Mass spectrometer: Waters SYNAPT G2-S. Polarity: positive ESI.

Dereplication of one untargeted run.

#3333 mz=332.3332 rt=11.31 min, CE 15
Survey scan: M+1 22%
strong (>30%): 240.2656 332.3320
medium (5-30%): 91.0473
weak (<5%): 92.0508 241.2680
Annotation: [M]+ of C23H42N: Benzyl-dimethyl-tetradecylammonium, CCCCCCCCCCCCCC[N+](C)(C)Cc1ccccc1, or an isomer much like it. Class: Benzene and substituted derivatives. Confidence 0.96.
Candidates for C23H42N [M]+, with the chance of each: Benzyl-dimethyl-tetradecylammonium, CCCCCCCCCCCCCC[N+](C)(C)Cc1ccccc1: 0.96; not listed: 0.04
Annotated peaks: 332.3320 precursor; 240.2656 C16H34N+

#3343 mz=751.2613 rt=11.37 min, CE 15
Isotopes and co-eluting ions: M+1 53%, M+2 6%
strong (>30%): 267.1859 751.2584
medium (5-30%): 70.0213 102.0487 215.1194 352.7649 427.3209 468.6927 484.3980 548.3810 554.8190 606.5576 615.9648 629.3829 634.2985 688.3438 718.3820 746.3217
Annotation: No confident match or formula.

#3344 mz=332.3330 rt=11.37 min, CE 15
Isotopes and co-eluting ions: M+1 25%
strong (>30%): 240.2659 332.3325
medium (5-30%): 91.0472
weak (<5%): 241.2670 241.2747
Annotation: [M]+ of C23H42N: Benzyl-dimethyl-tetradecylammonium, CCCCCCCCCCCCCC[N+](C)(C)Cc1ccccc1, or an isomer much like it. Class: Benzene and substituted derivatives. Confidence 0.96.
Candidates for C23H42N [M]+, with the chance of each: Benzyl-dimethyl-tetradecylammonium, CCCCCCCCCCCCCC[N+](C)(C)Cc1ccccc1: 0.96; not listed: 0.04
Annotated peaks: 332.3325 precursor; 240.2659 C16H34N+

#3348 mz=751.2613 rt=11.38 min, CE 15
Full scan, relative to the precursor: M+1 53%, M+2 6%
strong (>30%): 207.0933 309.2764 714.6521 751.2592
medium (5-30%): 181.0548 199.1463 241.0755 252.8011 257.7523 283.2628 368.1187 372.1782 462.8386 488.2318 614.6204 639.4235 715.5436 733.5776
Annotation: No annotation.

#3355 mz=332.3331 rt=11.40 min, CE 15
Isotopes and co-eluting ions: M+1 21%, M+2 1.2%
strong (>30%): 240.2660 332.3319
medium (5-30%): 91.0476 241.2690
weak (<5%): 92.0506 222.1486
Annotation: [M]+ of C23H42N: Benzyl-dimethyl-tetradecylammonium, CCCCCCCCCCCCCC[N+](C)(C)Cc1ccccc1, or an isomer much like it. Class: Benzene and substituted derivatives. Confidence 0.97.
Candidates for C23H42N [M]+, with the chance of each: Benzyl-dimethyl-tetradecylammonium, CCCCCCCCCCCCCC[N+](C)(C)Cc1ccccc1: 0.97; not listed: 0.03
Annotated peaks: 332.3319 precursor; 240.2660 C16H34N+

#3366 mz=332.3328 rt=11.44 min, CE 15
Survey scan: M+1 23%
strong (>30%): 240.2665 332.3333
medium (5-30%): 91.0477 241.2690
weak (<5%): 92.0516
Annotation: [M]+ of C23H42N: Benzyl-dimethyl-tetradecylammonium, CCCCCCCCCCCCCC[N+](C)(C)Cc1ccccc1, or an isomer much like it. Confidence 0.97.
Candidates for C23H42N [M]+, with the chance of each: Benzyl-dimethyl-tetradecylammonium, CCCCCCCCCCCCCC[N+](C)(C)Cc1ccccc1: 0.97; not listed: 0.03
Annotated peaks: 332.3333 precursor; 240.2665 C16H34N+

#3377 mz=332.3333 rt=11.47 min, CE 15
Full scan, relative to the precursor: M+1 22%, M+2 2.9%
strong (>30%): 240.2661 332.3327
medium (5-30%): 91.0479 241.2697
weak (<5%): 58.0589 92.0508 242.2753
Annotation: [M]+ of C23H42N: Benzyl-dimethyl-tetradecylammonium, CCCCCCCCCCCCCC[N+](C)(C)Cc1ccccc1, or an isomer much like it. Class: Benzene and substituted derivatives. Confidence 0.96.
Candidates for C23H42N [M]+, with the chance of each: Benzyl-dimethyl-tetradecylammonium, CCCCCCCCCCCCCC[N+](C)(C)Cc1ccccc1: 0.96; not listed: 0.04
Annotated peaks: 332.3327 precursor; 240.2661 C16H34N+

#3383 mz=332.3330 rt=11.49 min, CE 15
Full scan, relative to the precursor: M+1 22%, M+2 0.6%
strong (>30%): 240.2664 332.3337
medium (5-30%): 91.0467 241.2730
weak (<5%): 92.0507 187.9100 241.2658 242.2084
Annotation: [M]+ of C23H42N: Benzyl-dimethyl-tetradecylammonium, CCCCCCCCCCCCCC[N+](C)(C)Cc1ccccc1, or an isomer much like it. Class: Benzene and substituted derivatives. Confidence 0.94.
Candidates for C23H42N [M]+, with the chance of each: Benzyl-dimethyl-tetradecylammonium, CCCCCCCCCCCCCC[N+](C)(C)Cc1ccccc1: 0.94; not listed: 0.06
Annotated peaks: 332.3337 precursor; 240.2664 C16H34N+

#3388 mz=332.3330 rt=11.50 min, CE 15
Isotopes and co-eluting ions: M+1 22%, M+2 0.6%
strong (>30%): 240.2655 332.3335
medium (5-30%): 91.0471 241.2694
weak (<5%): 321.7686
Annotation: [M]+ of C23H42N: Benzyl-dimethyl-tetradecylammonium, CCCCCCCCCCCCCC[N+](C)(C)Cc1ccccc1, or an isomer much like it. Class: Benzene and substituted derivatives. Confidence 0.97.
Candidates for C23H42N [M]+, with the chance of each: Benzyl-dimethyl-tetradecylammonium, CCCCCCCCCCCCCC[N+](C)(C)Cc1ccccc1: 0.97; not listed: 0.03
Annotated peaks: 332.3335 precursor; 240.2655 C16H34N+

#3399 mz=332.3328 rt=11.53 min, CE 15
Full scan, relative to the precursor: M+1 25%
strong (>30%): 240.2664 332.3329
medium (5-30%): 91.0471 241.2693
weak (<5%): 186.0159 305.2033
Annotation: [M]+ of C23H42N: Benzyl-dimethyl-tetradecylammonium, CCCCCCCCCCCCCC[N+](C)(C)Cc1ccccc1, or an isomer much like it. Class: Benzene and substituted derivatives. Confidence 0.97.
Candidates for C23H42N [M]+, with the chance of each: Benzyl-dimethyl-tetradecylammonium, CCCCCCCCCCCCCC[N+](C)(C)Cc1ccccc1: 0.97; not listed: 0.03
Annotated peaks: 332.3329 precursor; 240.2664 C16H34N+

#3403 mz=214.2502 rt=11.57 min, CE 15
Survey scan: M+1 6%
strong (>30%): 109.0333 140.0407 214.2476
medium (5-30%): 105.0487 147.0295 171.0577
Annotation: Unassigned.

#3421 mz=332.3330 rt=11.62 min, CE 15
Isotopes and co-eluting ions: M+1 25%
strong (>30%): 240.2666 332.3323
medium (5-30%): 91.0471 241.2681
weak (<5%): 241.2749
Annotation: [M]+ of C23H42N: Benzyl-dimethyl-tetradecylammonium, CCCCCCCCCCCCCC[N+](C)(C)Cc1ccccc1, or an isomer much like it. Confidence 0.97.
Candidates for C23H42N [M]+, with the chance of each: Benzyl-dimethyl-tetradecylammonium, CCCCCCCCCCCCCC[N+](C)(C)Cc1ccccc1: 0.97; not listed: 0.03
Annotated peaks: 332.3323 precursor; 240.2666 C16H34N+

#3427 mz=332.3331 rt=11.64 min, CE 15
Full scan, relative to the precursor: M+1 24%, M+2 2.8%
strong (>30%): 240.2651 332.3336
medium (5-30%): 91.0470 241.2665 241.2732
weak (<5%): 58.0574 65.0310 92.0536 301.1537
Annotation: [M]+ of C23H42N: Benzyl-dimethyl-tetradecylammonium, CCCCCCCCCCCCCC[N+](C)(C)Cc1ccccc1, or an isomer much like it. Class: Benzene and substituted derivatives. Confidence 0.94.
Candidates for C23H42N [M]+, with the chance of each: Benzyl-dimethyl-tetradecylammonium, CCCCCCCCCCCCCC[N+](C)(C)Cc1ccccc1: 0.94; not listed: 0.06
Annotated peaks: 332.3336 precursor; 240.2651 C16H34N+

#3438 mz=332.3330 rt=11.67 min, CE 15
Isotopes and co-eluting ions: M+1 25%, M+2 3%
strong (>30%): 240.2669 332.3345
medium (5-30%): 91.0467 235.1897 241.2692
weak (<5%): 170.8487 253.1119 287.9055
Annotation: No annotation.

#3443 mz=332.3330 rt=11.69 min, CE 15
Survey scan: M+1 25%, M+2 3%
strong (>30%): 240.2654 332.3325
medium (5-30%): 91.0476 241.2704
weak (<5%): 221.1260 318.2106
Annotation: [M]+ of C23H42N: Benzyl-dimethyl-tetradecylammonium, CCCCCCCCCCCCCC[N+](C)(C)Cc1ccccc1, or an isomer much like it. Class: Benzene and substituted derivatives. Confidence 0.96.
Candidates for C23H42N [M]+, with the chance of each: Benzyl-dimethyl-tetradecylammonium, CCCCCCCCCCCCCC[N+](C)(C)Cc1ccccc1: 0.96; not listed: 0.04
Annotated peaks: 332.3325 precursor; 240.2654 C16H34N+

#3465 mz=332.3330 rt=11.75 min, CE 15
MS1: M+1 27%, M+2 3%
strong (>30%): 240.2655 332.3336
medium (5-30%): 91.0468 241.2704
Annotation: [M]+ of C23H42N: Benzyl-dimethyl-tetradecylammonium, CCCCCCCCCCCCCC[N+](C)(C)Cc1ccccc1, or an isomer much like it. Class: Benzene and substituted derivatives. Confidence 0.97.
Candidates for C23H42N [M]+, with the chance of each: Benzyl-dimethyl-tetradecylammonium, CCCCCCCCCCCCCC[N+](C)(C)Cc1ccccc1: 0.97; not listed: 0.03
Annotated peaks: 332.3336 precursor; 240.2655 C16H34N+

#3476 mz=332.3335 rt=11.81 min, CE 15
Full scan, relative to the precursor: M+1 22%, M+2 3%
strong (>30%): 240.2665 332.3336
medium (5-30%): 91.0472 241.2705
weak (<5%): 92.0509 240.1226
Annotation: [M]+ of C23H42N: Benzyl-dimethyl-tetradecylammonium, CCCCCCCCCCCCCC[N+](C)(C)Cc1ccccc1, or an isomer much like it. Confidence 0.96.
Candidates for C23H42N [M]+, with the chance of each: Benzyl-dimethyl-tetradecylammonium, CCCCCCCCCCCCCC[N+](C)(C)Cc1ccccc1: 0.96; not listed: 0.04
Annotated peaks: 332.3336 precursor; 240.2665 C16H34N+

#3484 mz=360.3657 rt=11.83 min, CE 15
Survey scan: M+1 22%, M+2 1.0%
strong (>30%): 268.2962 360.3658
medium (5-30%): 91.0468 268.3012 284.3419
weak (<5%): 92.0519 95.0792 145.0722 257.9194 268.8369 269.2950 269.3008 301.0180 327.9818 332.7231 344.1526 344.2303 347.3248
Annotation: No confident match or formula.

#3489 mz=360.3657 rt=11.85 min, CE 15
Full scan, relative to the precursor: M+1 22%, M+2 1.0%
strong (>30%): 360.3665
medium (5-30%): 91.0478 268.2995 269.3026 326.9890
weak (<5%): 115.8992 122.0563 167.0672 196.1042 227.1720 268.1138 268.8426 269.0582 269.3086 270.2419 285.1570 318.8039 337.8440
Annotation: No confident match or formula.

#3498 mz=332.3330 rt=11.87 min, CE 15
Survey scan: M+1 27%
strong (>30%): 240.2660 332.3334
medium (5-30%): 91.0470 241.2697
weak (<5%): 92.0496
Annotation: [M]+ of C23H42N: Benzyl-dimethyl-tetradecylammonium, CCCCCCCCCCCCCC[N+](C)(C)Cc1ccccc1, or an isomer much like it. Class: Benzene and substituted derivatives. Confidence 0.97.
Candidates for C23H42N [M]+, with the chance of each: Benzyl-dimethyl-tetradecylammonium, CCCCCCCCCCCCCC[N+](C)(C)Cc1ccccc1: 0.97; not listed: 0.03
Annotated peaks: 332.3334 precursor; 240.2660 C16H34N+

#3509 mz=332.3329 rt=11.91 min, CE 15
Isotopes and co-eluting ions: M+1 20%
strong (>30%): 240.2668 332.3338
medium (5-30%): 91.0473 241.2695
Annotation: [M]+ of C23H42N: Benzyl-dimethyl-tetradecylammonium, CCCCCCCCCCCCCC[N+](C)(C)Cc1ccccc1, or an isomer much like it. Confidence 0.97.
Candidates for C23H42N [M]+, with the chance of each: Benzyl-dimethyl-tetradecylammonium, CCCCCCCCCCCCCC[N+](C)(C)Cc1ccccc1: 0.97; not listed: 0.03
Annotated peaks: 240.2668 C16H34N+

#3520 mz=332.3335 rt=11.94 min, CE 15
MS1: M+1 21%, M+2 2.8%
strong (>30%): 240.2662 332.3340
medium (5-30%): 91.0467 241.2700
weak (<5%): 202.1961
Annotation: [M]+ of C23H42N: Benzyl-dimethyl-tetradecylammonium, CCCCCCCCCCCCCC[N+](C)(C)Cc1ccccc1, or an isomer much like it. Confidence 0.97.
Candidates for C23H42N [M]+, with the chance of each: Benzyl-dimethyl-tetradecylammonium, CCCCCCCCCCCCCC[N+](C)(C)Cc1ccccc1: 0.97; not listed: 0.03
Annotated peaks: 240.2662 C16H34N+

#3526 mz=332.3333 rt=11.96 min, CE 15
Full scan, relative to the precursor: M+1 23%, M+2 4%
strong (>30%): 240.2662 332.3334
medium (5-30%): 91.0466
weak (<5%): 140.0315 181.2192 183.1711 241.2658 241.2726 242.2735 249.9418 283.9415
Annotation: [M]+ of C23H42N: Benzyl-dimethyl-tetradecylammonium, CCCCCCCCCCCCCC[N+](C)(C)Cc1ccccc1, or an isomer much like it. Class: Benzene and substituted derivatives. Confidence 0.93.
Candidates for C23H42N [M]+, with the chance of each: Benzyl-dimethyl-tetradecylammonium, CCCCCCCCCCCCCC[N+](C)(C)Cc1ccccc1: 0.93; not listed: 0.07
Annotated peaks: 332.3334 precursor; 240.2662 C16H34N+

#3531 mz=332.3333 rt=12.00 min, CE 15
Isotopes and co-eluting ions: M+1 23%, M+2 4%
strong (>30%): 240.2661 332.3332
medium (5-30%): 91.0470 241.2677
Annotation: [M]+ of C23H42N: Benzyl-dimethyl-tetradecylammonium, CCCCCCCCCCCCCC[N+](C)(C)Cc1ccccc1, or an isomer much like it. Confidence 0.97.
Candidates for C23H42N [M]+, with the chance of each: Benzyl-dimethyl-tetradecylammonium, CCCCCCCCCCCCCC[N+](C)(C)Cc1ccccc1: 0.97; not listed: 0.03
Annotated peaks: 332.3332 precursor; 240.2661 C16H34N+

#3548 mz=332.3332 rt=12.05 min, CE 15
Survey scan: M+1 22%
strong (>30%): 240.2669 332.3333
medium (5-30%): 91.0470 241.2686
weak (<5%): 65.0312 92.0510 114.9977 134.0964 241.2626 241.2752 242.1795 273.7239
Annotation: [M]+ of C23H42N: Benzyl-dimethyl-tetradecylammonium, CCCCCCCCCCCCCC[N+](C)(C)Cc1ccccc1, or an isomer much like it. Class: Benzene and substituted derivatives. Confidence 0.93.
Candidates for C23H42N [M]+, with the chance of each: Benzyl-dimethyl-tetradecylammonium, CCCCCCCCCCCCCC[N+](C)(C)Cc1ccccc1: 0.93; not listed: 0.07
Annotated peaks: 332.3333 precursor; 240.2669 C16H34N+

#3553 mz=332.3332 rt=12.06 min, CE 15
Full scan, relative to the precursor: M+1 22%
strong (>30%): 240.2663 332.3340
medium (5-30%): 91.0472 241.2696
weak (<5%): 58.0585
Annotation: [M]+ of C23H42N: Benzyl-dimethyl-tetradecylammonium, CCCCCCCCCCCCCC[N+](C)(C)Cc1ccccc1, or an isomer much like it. Class: Benzene and substituted derivatives. Confidence 0.97.
Candidates for C23H42N [M]+, with the chance of each: Benzyl-dimethyl-tetradecylammonium, CCCCCCCCCCCCCC[N+](C)(C)Cc1ccccc1: 0.97; not listed: 0.03
Annotated peaks: 240.2663 C16H34N+

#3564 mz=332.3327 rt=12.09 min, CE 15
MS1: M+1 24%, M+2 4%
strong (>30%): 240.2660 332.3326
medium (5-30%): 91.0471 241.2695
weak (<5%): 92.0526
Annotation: [M]+ of C23H42N: Benzyl-dimethyl-tetradecylammonium, CCCCCCCCCCCCCC[N+](C)(C)Cc1ccccc1, or an isomer much like it. Confidence 0.97.
Candidates for C23H42N [M]+, with the chance of each: Benzyl-dimethyl-tetradecylammonium, CCCCCCCCCCCCCC[N+](C)(C)Cc1ccccc1: 0.97; not listed: 0.03
Annotated peaks: 332.3326 precursor; 240.2660 C16H34N+

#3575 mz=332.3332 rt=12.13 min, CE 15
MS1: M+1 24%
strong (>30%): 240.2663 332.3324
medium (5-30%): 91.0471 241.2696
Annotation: [M]+ of C23H42N: Benzyl-dimethyl-tetradecylammonium, CCCCCCCCCCCCCC[N+](C)(C)Cc1ccccc1, or an isomer much like it. Confidence 0.97.
Candidates for C23H42N [M]+, with the chance of each: Benzyl-dimethyl-tetradecylammonium, CCCCCCCCCCCCCC[N+](C)(C)Cc1ccccc1: 0.97; not listed: 0.03
Annotated peaks: 332.3324 precursor; 240.2663 C16H34N+

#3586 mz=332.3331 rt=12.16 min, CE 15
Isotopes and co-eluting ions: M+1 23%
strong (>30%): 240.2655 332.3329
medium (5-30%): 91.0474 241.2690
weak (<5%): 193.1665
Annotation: [M]+ of C23H42N: Benzyl-dimethyl-tetradecylammonium, CCCCCCCCCCCCCC[N+](C)(C)Cc1ccccc1, or an isomer much like it. Confidence 0.97.
Candidates for C23H42N [M]+, with the chance of each: Benzyl-dimethyl-tetradecylammonium, CCCCCCCCCCCCCC[N+](C)(C)Cc1ccccc1: 0.97; not listed: 0.03
Annotated peaks: 332.3329 precursor; 240.2655 C16H34N+
